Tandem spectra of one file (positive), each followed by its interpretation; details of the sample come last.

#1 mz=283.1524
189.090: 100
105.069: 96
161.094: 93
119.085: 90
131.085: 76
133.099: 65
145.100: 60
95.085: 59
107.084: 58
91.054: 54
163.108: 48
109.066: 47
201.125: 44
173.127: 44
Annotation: Fragments: 189.090 C12H13O2+, 161.094 C11H13O+, 105.069 C8H9+. The ion is C15H23O5+. Estimated probability 1.00. RT = 262 s

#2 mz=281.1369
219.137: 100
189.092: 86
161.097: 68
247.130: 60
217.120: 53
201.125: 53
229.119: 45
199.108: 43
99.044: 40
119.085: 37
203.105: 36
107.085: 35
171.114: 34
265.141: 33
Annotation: Main product ions: 219.137 C14H19O2+, 189.092 C12H13O2+. The ion is C15H21O5+. Estimated probability 1.00. RT = 265 s

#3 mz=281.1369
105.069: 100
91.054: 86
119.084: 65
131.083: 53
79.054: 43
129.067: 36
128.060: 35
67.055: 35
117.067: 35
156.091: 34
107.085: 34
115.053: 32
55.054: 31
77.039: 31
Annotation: Peaks explained: 119.084 C9H11+, 107.085 C8H11+, 105.069 C8H9+, 91.054 C7H7+, 79.054 C6H7+, 67.055 C5H7+. C15H21O5+; most likely C15H20O5 as [M+H]+. No structure assigned. Estimated probability 0.94. RT = 266 s.
Ranked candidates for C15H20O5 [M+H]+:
- 0.14 CC1=C2CCC(C)C3CCC4(C)OOC23C(OC1=O)O4
- 0.86 none of these

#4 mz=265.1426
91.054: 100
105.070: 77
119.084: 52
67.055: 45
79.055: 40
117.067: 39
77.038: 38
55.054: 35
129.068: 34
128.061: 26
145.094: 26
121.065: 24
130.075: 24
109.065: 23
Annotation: Peaks explained: 119.084 C9H11+, 105.070 C8H9+, 91.054 C7H7+. The ion is C15H21O4+. Estimated probability 1.00. RT = 268 s

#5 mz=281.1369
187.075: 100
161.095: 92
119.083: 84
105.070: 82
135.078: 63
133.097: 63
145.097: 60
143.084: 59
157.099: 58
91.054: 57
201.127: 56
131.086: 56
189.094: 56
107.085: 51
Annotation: Assigned ions: 187.075 C12H11O2+, 161.095 C11H13O+, 143.084 C11H11+, 119.083 C9H11+, 105.070 C8H9+, 91.054 C7H7+. C15H21O5+; most likely C15H20O5 as [M+H]+. No structure assigned. Estimated probability 0.82. RT = 270 s.
Ranked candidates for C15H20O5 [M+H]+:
- 0.23 CC1=C2CCC(C)C3CCC4(C)OOC23C(OC1=O)O4
- 0.77 none of these

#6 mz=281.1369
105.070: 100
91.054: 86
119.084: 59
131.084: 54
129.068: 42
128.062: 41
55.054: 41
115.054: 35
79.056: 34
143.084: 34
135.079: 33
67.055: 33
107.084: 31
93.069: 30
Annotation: Assigned ions: 105.070 C8H9+, 91.054 C7H7+. C15H21O5+; most likely C15H20O5 as [M+H]+. No structure assigned. Estimated probability 0.97. RT = 270 s.
Ranked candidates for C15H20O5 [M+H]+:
- 0.25 Artemisitene, C=C1C(=O)OC2OC3(C)CCC4C(C)CCC1C24OO3
- 0.75 none of these

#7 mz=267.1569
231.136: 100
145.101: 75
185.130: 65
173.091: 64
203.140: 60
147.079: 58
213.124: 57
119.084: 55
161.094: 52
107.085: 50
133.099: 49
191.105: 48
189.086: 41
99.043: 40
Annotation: Fragments: 231.136 C15H19O2+, 185.130 C14H17+. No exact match. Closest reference: parthenolide, C=C1C(=O)OC2C1CCC(C)=CCCC1(C)OC21 ([M+H]+ 249.1485), shifted by +18.0106 (+H2O). 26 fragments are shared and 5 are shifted. That gives C15H23O4+. The link is tentative. RT = 274 s

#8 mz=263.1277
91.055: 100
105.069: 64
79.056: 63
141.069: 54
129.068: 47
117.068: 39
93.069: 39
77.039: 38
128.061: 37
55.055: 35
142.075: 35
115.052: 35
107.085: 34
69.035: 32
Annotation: C15H19O4+; most likely C15H18O4 as [M+H]+. No structure assigned. Estimated probability 0.94. RT = 276 s

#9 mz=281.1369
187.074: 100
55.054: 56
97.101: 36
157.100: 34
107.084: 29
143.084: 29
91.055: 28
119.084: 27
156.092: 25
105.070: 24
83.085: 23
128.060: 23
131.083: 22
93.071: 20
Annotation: Fragments: 187.074 C12H11O2+, 157.100 C12H13+, 97.101 C7H13+, 55.054 C4H7+. C15H21O5+; most likely C15H20O5 as [M+H]+. No structure assigned. Estimated probability 0.78. RT = 280 s

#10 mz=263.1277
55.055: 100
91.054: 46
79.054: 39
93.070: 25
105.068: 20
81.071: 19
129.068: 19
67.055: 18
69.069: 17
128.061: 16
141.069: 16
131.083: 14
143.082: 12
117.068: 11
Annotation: Fragment formulas: 91.054 C7H7+, 79.054 C6H7+, 55.055 C4H7+. C15H19O4+; most likely C15H18O4 as [M+H]+. No structure assigned. Class: Prenol lipids. Estimated probability 0.93. RT = 283 s

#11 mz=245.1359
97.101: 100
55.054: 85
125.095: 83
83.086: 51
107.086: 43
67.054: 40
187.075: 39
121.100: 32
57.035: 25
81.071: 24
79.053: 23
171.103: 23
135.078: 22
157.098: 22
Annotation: Fragments: 97.101 C7H13+, 55.054 C4H7+. The ion is C12H21O5+. Estimated probability 1.00. RT = 285 s

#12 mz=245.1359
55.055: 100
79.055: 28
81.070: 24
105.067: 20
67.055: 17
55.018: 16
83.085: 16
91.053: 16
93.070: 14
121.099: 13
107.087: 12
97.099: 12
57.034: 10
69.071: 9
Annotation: The ion is C12H21O5+. This ion alone may not settle the call. Estimated probability 0.91. RT = 285 s

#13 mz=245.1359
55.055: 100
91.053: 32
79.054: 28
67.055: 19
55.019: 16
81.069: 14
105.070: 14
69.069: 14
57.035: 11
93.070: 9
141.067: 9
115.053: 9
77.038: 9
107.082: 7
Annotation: The ion is C12H21O5+. This ion alone may not settle the call. Estimated probability 0.93. RT = 286 s

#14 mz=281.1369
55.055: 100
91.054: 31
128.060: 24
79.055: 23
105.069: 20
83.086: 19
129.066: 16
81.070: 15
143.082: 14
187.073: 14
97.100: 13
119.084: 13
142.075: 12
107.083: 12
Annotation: Assigned ions: 91.054 C7H7+, 55.055 C4H7+. C15H21O5+; most likely C15H20O5 as [M+H]+. No structure assigned. Estimated probability 0.95. RT = 287 s.
Ranked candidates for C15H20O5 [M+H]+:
- 0.25 Artemisitene, C=C1C(=O)OC2OC3(C)CCC4C(C)CCC1C24OO3
- 0.75 none of these

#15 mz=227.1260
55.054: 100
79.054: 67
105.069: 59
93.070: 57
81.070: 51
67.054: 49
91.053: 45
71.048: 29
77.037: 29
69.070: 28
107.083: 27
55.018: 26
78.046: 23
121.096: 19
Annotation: Assigned ions: 79.054 C6H7+, 55.054 C4H7+. The ion is C12H19O4+. Estimated probability 0.99. RT = 287 s

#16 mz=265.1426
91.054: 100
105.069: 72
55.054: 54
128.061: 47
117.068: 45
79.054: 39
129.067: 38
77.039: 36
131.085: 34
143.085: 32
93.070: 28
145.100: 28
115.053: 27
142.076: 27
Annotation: Fragments: 105.069 C8H9+, 91.054 C7H7+, 55.054 C4H7+. C15H21O4+; most likely C15H20O4 as [M+H]+. No structure assigned. Class: Prenol lipids. Estimated probability 0.97. RT = 289 s.
Ranked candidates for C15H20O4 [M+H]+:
- 0.28 C=C1C(=O)OCC1CC=C(C)CC1CC(C)C(=O)O1
- 0.72 none of these

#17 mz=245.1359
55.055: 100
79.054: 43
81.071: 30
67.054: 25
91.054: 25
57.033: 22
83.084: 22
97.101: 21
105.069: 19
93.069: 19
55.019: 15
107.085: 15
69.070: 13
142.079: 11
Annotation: The ion is C12H21O5+. This ion alone may not settle the call. Estimated probability 0.94. RT = 290 s

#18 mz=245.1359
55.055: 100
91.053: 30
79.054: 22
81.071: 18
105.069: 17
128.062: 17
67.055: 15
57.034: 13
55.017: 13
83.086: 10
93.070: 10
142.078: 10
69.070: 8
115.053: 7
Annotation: The ion is C12H21O5+. This ion alone may not settle the call. Estimated probability 0.91. RT = 290 s

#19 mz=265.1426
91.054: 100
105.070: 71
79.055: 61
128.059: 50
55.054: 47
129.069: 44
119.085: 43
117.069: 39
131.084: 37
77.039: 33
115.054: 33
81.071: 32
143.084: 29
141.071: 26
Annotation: Fragment formulas: 119.085 C9H11+, 117.069 C9H9+, 105.070 C8H9+, 91.054 C7H7+, 79.055 C6H7+, 55.054 C4H7+. C15H21O4+; most likely C15H20O4 as [M+H]+. No structure assigned. Estimated probability 0.97. RT = 292 s.
Ranked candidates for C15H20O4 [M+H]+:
- 0.28 C=C1C(=O)OCC1CC=C(C)CC1CC(C)C(=O)O1
- 0.72 none of these

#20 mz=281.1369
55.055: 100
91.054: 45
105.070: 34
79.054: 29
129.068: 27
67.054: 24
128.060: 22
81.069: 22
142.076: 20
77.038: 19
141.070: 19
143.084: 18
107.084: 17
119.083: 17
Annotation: Peaks explained: 91.054 C7H7+, 55.055 C4H7+. C15H21O5+; most likely C15H20O5 as [M+H]+. No structure assigned. Estimated probability 0.96. RT = 293 s.
Ranked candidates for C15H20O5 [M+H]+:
- 0.25 Artemisitene, C=C1C(=O)OC2OC3(C)CCC4C(C)CCC1C24OO3
- 0.75 none of these

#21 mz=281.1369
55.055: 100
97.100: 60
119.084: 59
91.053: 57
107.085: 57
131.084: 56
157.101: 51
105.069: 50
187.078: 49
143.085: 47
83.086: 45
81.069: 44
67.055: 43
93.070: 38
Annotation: Fragments: 97.100 C7H13+, 55.055 C4H7+. C15H21O5+; most likely C15H20O5 as [M+H]+. No structure assigned. Estimated probability 0.78. RT = 296 s

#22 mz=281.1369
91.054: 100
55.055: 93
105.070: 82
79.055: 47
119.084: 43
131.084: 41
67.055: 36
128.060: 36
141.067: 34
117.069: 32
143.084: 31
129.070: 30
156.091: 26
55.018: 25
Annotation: Peaks explained: 105.070 C8H9+, 91.054 C7H7+, 55.055 C4H7+. C15H21O5+; most likely C15H20O5 as [M+H]+. No structure assigned. Estimated probability 0.97. RT = 296 s.
Ranked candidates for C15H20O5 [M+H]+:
- 0.25 Artemisitene, C=C1C(=O)OC2OC3(C)CCC4C(C)CCC1C24OO3
- 0.75 none of these

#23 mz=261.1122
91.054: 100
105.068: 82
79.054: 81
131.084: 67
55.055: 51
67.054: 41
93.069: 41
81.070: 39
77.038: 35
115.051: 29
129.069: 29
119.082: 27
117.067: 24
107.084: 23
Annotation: Assigned ions: 105.068 C8H9+, 91.054 C7H7+. C15H17O4+; most likely C15H16O4 as [M+H]+. No structure assigned. Estimated probability 0.75. RT = 297 s

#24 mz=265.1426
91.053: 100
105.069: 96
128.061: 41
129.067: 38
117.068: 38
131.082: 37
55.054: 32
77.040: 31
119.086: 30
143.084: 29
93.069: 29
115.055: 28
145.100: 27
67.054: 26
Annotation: Fragment formulas: 105.069 C8H9+, 91.053 C7H7+. C15H21O4+; most likely C15H20O4 as [M+H]+. No structure assigned. Estimated probability 0.97. RT = 299 s.
Ranked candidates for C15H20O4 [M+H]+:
- 0.28 C=C1C(=O)OCC1CC=C(C)CC1CC(C)C(=O)O1
- 0.72 none of these

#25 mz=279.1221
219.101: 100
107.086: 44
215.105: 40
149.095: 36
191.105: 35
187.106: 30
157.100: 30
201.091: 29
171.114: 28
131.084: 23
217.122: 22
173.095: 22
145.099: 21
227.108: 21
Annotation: Assigned ions: 219.101 C13H15O3+, 215.105 C14H15O2+, 191.105 C12H15O2+, 157.100 C12H13+, 149.095 C10H13O+, 107.086 C8H11+. C15H19O5+; most likely C15H18O5 as [M+H]+. No structure assigned. Estimated probability 0.82. RT = 302 s

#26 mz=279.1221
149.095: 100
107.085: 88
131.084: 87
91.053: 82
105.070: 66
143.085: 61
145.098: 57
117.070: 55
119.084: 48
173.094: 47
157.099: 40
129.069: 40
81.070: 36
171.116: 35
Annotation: C15H19O5+; most likely C15H18O5 as [M+H]+. No structure assigned. Estimated probability 0.91. RT = 302 s

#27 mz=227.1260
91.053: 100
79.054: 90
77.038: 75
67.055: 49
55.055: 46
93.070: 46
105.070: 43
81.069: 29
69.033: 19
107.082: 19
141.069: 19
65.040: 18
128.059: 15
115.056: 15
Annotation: Peaks explained: 93.070 C7H9+, 91.053 C7H7+, 79.054 C6H7+, 77.038 C6H5+, 67.055 C5H7+, 55.055 C4H7+. Ion formula probably C12H19O4+. Estimated probability 0.87. RT = 305 s

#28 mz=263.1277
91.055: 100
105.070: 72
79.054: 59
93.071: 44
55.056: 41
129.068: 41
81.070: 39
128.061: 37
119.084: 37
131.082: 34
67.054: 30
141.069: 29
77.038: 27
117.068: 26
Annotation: Fragments: 105.070 C8H9+, 91.055 C7H7+, 79.054 C6H7+. C15H19O4+; most likely C15H18O4 as [M+H]+. No structure assigned. Estimated probability 0.94. RT = 306 s

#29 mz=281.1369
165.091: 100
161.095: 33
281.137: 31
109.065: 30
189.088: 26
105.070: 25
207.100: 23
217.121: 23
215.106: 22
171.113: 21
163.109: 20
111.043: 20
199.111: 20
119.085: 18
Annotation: Fragment formulas: 165.091 C10H13O2+, 161.095 C11H13O+, 109.065 C7H9O+, 105.070 C8H9+. The ion is C15H21O5+. Estimated probability 0.99. RT = 308 s

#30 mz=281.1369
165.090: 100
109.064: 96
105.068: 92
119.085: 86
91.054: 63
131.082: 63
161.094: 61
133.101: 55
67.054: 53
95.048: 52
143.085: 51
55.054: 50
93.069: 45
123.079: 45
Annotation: Main product ions: 165.090 C10H13O2+, 109.064 C7H9O+. C15H21O5+; most likely C15H20O5 as [M+H]+. No structure assigned. Estimated probability 0.93. RT = 308 s.
Ranked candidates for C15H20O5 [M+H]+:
- 0.14 CC1=C2CCC(C)C3CCC4(C)OOC23C(OC1=O)O4
- 0.86 none of these

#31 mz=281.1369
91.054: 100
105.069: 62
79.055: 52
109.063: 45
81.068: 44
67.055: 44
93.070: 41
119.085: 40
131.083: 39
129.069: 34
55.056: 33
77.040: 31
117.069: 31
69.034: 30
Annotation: Fragments: 105.069 C8H9+, 91.054 C7H7+. C15H21O5+; most likely C15H20O5 as [M+H]+. No structure assigned. Estimated probability 0.82. RT = 309 s

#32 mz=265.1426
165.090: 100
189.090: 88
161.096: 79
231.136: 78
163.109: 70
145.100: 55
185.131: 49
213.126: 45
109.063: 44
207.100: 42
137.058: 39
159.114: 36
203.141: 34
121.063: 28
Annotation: Fragment formulas: 189.090 C12H13O2+, 185.131 C14H17+, 165.090 C10H13O2+, 161.096 C11H13O+. The ion is C15H21O4+. Estimated probability 1.00. RT = 309 s

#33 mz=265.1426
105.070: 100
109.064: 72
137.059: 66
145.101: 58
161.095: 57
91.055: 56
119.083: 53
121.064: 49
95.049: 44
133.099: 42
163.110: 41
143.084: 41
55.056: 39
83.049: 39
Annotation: Main product ions: 161.095 C11H13O+, 137.059 C8H9O2+, 109.064 C7H9O+, 105.070 C8H9+. C15H21O4+; most likely C15H20O4 as [M+H]+. No structure assigned. Estimated probability 0.82. RT = 309 s

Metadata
Species: Sarcandra hainanensis
Mass spectrometer: 6520B Q-TOF LC/MS
Material: plant extract
Dataset: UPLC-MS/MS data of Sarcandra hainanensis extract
